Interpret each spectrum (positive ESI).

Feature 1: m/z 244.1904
69.0705=0.046 [C5H9+ loss of C8H17NO3]
81.0704=0.048 [C6H9+ loss of C7H17NO3]
83.0861=0.078 [C6H11+ loss of C7H15NO3]
93.0703=0.051 [C7H9+ loss of C6H17NO3]
149.1324=0.230 [C11H17+ loss of C2H9NO3]
159.1168=0.046 [C12H15+ loss of CH11NO3]
166.1589=0.150 [C11H20N+ loss of C2H6O3]
167.1429=0.121 [C11H19O+ loss of C2H7NO2]
184.1694=0.053 [C11H22NO+ loss of C2H4O2]
212.1643=1.000 [C12H22NO2+ loss of CH4O]
Which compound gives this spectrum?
Likely formula C13H25NO3 ([M+H]+, ion C13H26NO3+). Observed at 7.3 min.

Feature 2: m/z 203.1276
55.0550=0.129 [C4H7+ loss of C6H12O4]
69.0705=0.152 [C5H9+ loss of C5H10O4]
83.0861=1.000 [C6H11+ loss of C4H8O4]
93.0704=0.054 [C7H9+ loss of C3H10O4]
95.0860=0.042 [C7H11+ loss of C3H8O4]
111.0807=0.762 [C7H11O+ loss of C3H8O3]
125.0962=0.041 [C8H13O+ loss of C2H6O3]
129.0911=0.056 [C7H13O2+ loss of C3H6O2]
135.1168=0.042
139.0753=0.398 [C8H11O2+ loss of C2H8O2]
143.1066=0.194 [C8H15O2+ loss of C2H4O2]
153.1272=0.041
157.0859=0.334 [C8H13O3+ loss of C2H6O]
189.1120=0.910 [C9H17O4+ loss of CH2]
Identity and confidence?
Likely formula C10H18O4 ([M+H]+, ion C10H19O4+). Observed at 7.3 min.
Structure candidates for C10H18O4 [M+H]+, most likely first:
8-ethoxy-8-oxooctanoic acid, CCOC(=O)CCCCCCC(=O)O, p=18%
Dimethyl suberate, COC(=O)CCCCCCC(=O)OC, p=13%
Sebacic acid, O=C(O)CCCCCCCCC(=O)O, p=9%
COC(=O)CCCCCCCC(=O)O, p=8%
none of these, p=52%

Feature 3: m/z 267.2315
69.0705=0.254 [C5H9+ loss of C12H22O2]
81.0704=0.337 [C6H9+ loss of C11H22O2]
95.0860=0.343 [C7H11+ loss of C10H20O2]
103.0393=0.349
109.1015=0.251 [C8H13+ loss of C9H18O2]
119.0857=0.237 [C9H11+ loss of C8H20O2]
133.1012=0.241 [C10H13+ loss of C7H18O2]
161.1324=0.234
165.1273=1.000 [C11H17O+ loss of C6H14O]
217.1949=0.470 [C16H25+ loss of CH6O2]
221.1534=0.239
231.1378=0.295
235.2054=0.345 [C16H27O+ loss of CH4O]
249.1483=0.938
Which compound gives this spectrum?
Composition C17H31O2+; not identified further. Observed at 7.4 min.

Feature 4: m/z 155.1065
57.0706=0.270 [C4H9+ loss of C5H6O2]
67.0549=0.203 [C5H7+ loss of C4H8O2]
71.0498=0.228 [C4H7O+ loss of C5H8O]
72.9377=0.122
81.0704=0.115 [C6H9+ loss of C3H6O2]
85.0653=0.371 [C5H9O+ loss of C4H6O]
90.9481=0.086
95.0859=0.193 [C7H11+ loss of C2H4O2]
109.0651=0.069 [C7H9O+ loss of C2H6O]
109.1014=0.392 [C8H13+ loss of CH2O2]
113.9639=0.345
127.1118=1.000 [C8H15O+ loss of CO]
131.9742=0.216
155.1065=0.094 [C9H15O2+ (precursor)]
Best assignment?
Composition C9H15O2+; not identified further. Observed at 7.4 min.

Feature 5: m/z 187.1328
55.9352=0.095
57.0706=0.040 [C4H9+ loss of C6H10O3]
85.0653=0.072 [C5H9O+ loss of C5H10O2]
105.9351=0.063
109.1014=0.072 [C8H13+ loss of C2H6O3]
119.9753=0.051
123.9454=0.075
127.1118=1.000 [C8H15O+ loss of C2H4O2]
128.9508=0.078
146.9612=0.063
155.1065=0.401 [C9H15O2+ loss of CH4O]
159.1167=0.047
163.9401=0.143
181.9506=0.135
Identity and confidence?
Likely formula C10H18O3 ([M+H]+, ion C10H19O3+). Observed at 7.3 min.
Structure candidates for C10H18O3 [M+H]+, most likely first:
methyl 5-oxononanoate, CCCCC(=O)CCCC(=O)OC (in silico), p=11%
none of these, p=89%

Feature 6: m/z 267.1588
69.0705=0.363 [C5H9+ loss of C10H14O4]
81.0704=0.430 [C6H9+ loss of C9H14O4]
95.0859=0.489 [C7H11+ loss of C8H12O4]
109.1014=0.366 [C8H13+ loss of C7H10O4]
119.0857=0.315 [C9H11+ loss of C6H12O4]
133.1012=0.324 [C10H13+ loss of C5H10O4]
147.1167=0.307 [C11H15+ loss of C4H8O4]
165.1273=0.494 [C11H17O+ loss of C4H6O3]
207.1378=0.314 [C13H19O2+ loss of C2H4O2]
217.1948=0.608
231.1378=0.324 [C15H19O2+ loss of 2 H2O]
235.2054=0.397
249.1482=1.000 [C15H21O3+ loss of H2O]
267.1587=0.837 [C15H23O4+ (precursor)]
Annotation?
Composition C15H23O4+; not identified further. Observed at 7.4 min.

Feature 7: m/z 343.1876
55.0550=0.388 [C4H7+]
57.0706=1.000 [C4H9+]
59.0499=0.081 [C3H7O+]
83.0860=0.408 [C6H11+]
89.0602=0.068 [C4H9O2+]
98.9845=0.560 [H4O4P+]
101.0964=0.562 [C6H13O+]
124.9999=0.208 [C2H6O4P+]
143.0103=0.657 [C2H8O5P+]
187.0365=0.092 [C4H12O6P+ loss of C10H20O]
199.0728=0.251 [C6H16O5P+ loss of C8H16O2]
243.0990=0.930 [C8H20O6P+ loss of C6H12O]
297.1487=0.067
343.1890=0.338 [C14H32O7P+ (precursor)]
What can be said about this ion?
Likely formula C14H31O7P ([M+H]+, ion C14H32O7P+). Observed at 7.4 min.
Structure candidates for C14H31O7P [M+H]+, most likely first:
bis(2-butoxyethyl) 2-hydroxyethyl phosphate, CCCCOCCOP(=O)(OCCO)OCCOCCCC, p=30%
CCCCOCCOCCOP(=O)(O)OCCOCCCC (in silico), p=11%
none of these, p=59%

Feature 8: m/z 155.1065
57.0707=0.276 [C4H9+ loss of C5H6O2]
67.0549=0.064 [C5H7+ loss of C4H8O2]
71.0498=0.169 [C4H7O+ loss of C5H8O]
85.0653=0.367 [C5H9O+ loss of C4H6O]
109.1015=0.096 [C8H13+ loss of CH2O2]
113.9639=0.060
127.1118=1.000 [C8H15O+ loss of CO]
Identity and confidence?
Composition C9H15O2+; not identified further. Possibly formed in the source. Observed at 7.3 min.

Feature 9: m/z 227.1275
81.0704=0.062 [C6H9+ loss of C6H10O4]
93.0703=0.081 [C7H9+ loss of C5H10O4]
95.0860=0.081 [C7H11+ loss of C5H8O4]
97.0652=0.070 [C6H9O+ loss of C6H10O3]
107.0858=0.108 [C8H11+ loss of C4H8O4]
111.0443=0.067 [C6H7O2+ loss of C6H12O2]
121.1013=0.185 [C9H13+ loss of C3H6O4]
139.1117=0.176 [C9H15O+ loss of C3H4O3]
149.0960=0.167 [C10H13O+ loss of C2H6O3]
149.1324=0.093 [C11H17+ loss of CH2O4]
167.1066=1.000 [C10H15O2+ loss of C2H4O2]
177.0909=0.074 [C11H13O2+ loss of CH6O2]
195.1015=0.171 [C11H15O3+ loss of CH4O]
213.1119=0.124 [C11H17O4+ loss of CH2]
What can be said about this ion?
Likely formula C12H18O4 ([M+H]+, ion C12H19O4+). Observed at 7.3 min.

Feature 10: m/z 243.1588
105.0702=0.055 [C8H9+ loss of C5H14O4]
119.0857=0.056 [C9H11+ loss of C4H12O4]
123.1169=0.051 [C9H15+ loss of C4H8O4]
147.1167=0.526 [C11H15+ loss of C2H8O4]
165.1273=0.330 [C11H17O+ loss of C2H6O3]
175.1116=0.177 [C12H15O+ loss of CH8O3]
193.1222=1.000 [C12H17O2+ loss of CH6O2]
197.1534=0.053 [C12H21O2+ loss of CH2O2]
211.1327=0.160 [C12H19O3+ loss of CH4O]
225.1482=0.214 [C13H21O3+ loss of H2O]
229.1432=0.235 [C12H21O4+ loss of CH2]
243.1589=0.057 [C13H23O4+ (precursor)]
What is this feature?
Likely formula C13H22O4 ([M+H]+, ion C13H23O4+). Observed at 7.4 min.

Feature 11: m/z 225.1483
57.0342=0.178 [C3H5O+ loss of C10H16O2]
105.0702=0.175 [C8H9+ loss of C5H12O3]
107.0858=0.161 [C8H11+ loss of C5H10O3]
109.1014=0.273 [C8H13+ loss of C5H8O3]
121.1013=0.154 [C9H13+ loss of C4H8O3]
125.0962=0.182 [C8H13O+ loss of C5H8O2]
131.0855=0.159 [C10H11+ loss of C3H10O3]
147.1167=1.000 [C11H15+ loss of C2H6O3]
161.1323=0.308 [C12H17+ loss of CH2O2 + H2O]
165.1273=0.195 [C11H17O+ loss of C2H4O2]
175.1116=0.313 [C12H15O+ loss of CH6O2]
193.1221=0.604 [C12H17O2+ loss of CH4O]
197.1534=0.468 [C12H21O2+ loss of CO]
225.1482=0.768 [C13H21O3+ (precursor)]
Identity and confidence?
Composition C13H21O3+; not identified further. Observed at 7.4 min.

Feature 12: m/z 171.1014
55.0186=0.050 [C3H3O+ loss of C6H12O2]
55.0550=0.351 [C4H7+ loss of C5H8O3]
69.0705=0.377 [C5H9+ loss of C4H6O3]
83.0861=1.000 [C6H11+ loss of C3H4O3]
93.0703=0.106 [C7H9+ loss of C2H6O3]
95.0859=0.056 [C7H11+ loss of C2H4O3]
97.0652=0.064 [C6H9O+ loss of C3H6O2]
97.1016=0.047 [C7H13+ loss of C2H2O3]
111.0807=0.230 [C7H11O+ loss of C2H4O2]
135.1168=0.056
139.1117=0.047
What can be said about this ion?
Composition C9H15O3+; not identified further. Observed at 7.4 min.

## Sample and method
Source given for the study: environmental samples
Acquired on: QExactive+
Material: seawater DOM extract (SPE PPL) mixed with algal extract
Treatment: DOM plus high algal extract (45 ug)
Project: DOM LCMS Interlab Ring Trial - Lab 9
